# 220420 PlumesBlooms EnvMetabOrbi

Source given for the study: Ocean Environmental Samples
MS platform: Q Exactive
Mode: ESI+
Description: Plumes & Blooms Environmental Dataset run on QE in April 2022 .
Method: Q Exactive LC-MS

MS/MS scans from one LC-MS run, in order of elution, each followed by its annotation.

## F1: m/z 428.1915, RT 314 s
269.1173 22 = C17H17O3+; 283.1327 21 = C18H19O3+; 287.1277 32 = C17H19O4+; 301.1438 31 = C18H21O4+; 305.1383 19 = C17H21O5+; 315.1225 30 = C18H19O5+; 319.1539 21 = C18H23O5+; 329.1382 43 = C19H21O5+; 329.1753 23; 333.1333 33 = C18H21O6+; 347.1489 59 = C19H23O6+; 351.1439 22 = C18H23O7+; 357.1330 23 = C20H21O6+; 357.1698 22; 361.1278 23 = C19H21O7+; 365.1598 37 = C19H25O7+; 375.1434 69 = C20H23O7+; 375.1818 29; 379.1393 21 = C19H23O8+; 393.1541 100 = C20H25O8+; 393.1930 23; 411.1663 43 = C20H27O9+
Which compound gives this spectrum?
C20H30NO9+; most likely C20H26O9 as [M+NH4]+. No structure assigned. Estimated probability 0.99.

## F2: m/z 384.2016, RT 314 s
83.0857 35 = C6H11+; 89.0598 26 = C4H9O2+; 111.0805 28 = C7H11O+; 133.0860 22; 155.1067 100 = C9H15O2+; 173.1174 21 = C9H17O3+; 257.1174 21 = C16H17O3+; 275.1281 21 = C16H19O4+; 285.1128 19 = C17H17O4+; 285.1487 31 = C18H21O3+; 303.1230 37 = C17H19O5+; 303.1593 42 = C18H23O4+; 313.1437 21 = C19H21O4+; 321.1334 35 = C17H21O6+; 321.1701 20 = C18H25O5+; 331.1174 27; 331.1543 50 = C19H23O5+; 349.1280 67; 349.1656 65 = C19H25O6+; 349.2220 37; 367.1384 48; 367.1763 37 = C19H27O7+
Which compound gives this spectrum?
C19H30NO7+; most likely C19H26O7 as [M+NH4]+. No structure assigned. Estimated probability 0.96.

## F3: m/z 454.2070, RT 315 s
267.1379 19; 295.1331 20 = C19H19O3+; 309.1483 23 = C20H21O3+; 313.1435 25 = C19H21O4+; 327.1224 23 = C19H19O5+; 327.1591 26 = C20H23O4+; 337.1434 22 = C21H21O4+; 341.1390 26 = C20H21O5+; 345.1705 19 = C20H25O5+; 355.1541 49 = C21H23O5+; 359.1493 28 = C20H23O6+; 373.1268 22; 373.1652 61 = C21H25O6+; 377.1624 19; 383.1470 29; 391.1300 20; 391.1808 33; 401.1591 60 = C22H25O7+; 401.1994 20; 419.1293 31; 419.1702 100 = C22H27O8+; 437.1888 46
What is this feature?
C22H32NO9+; most likely C22H28O9 as [M+NH4]+. No structure assigned. Class: Prenol lipids. Estimated probability 0.96.
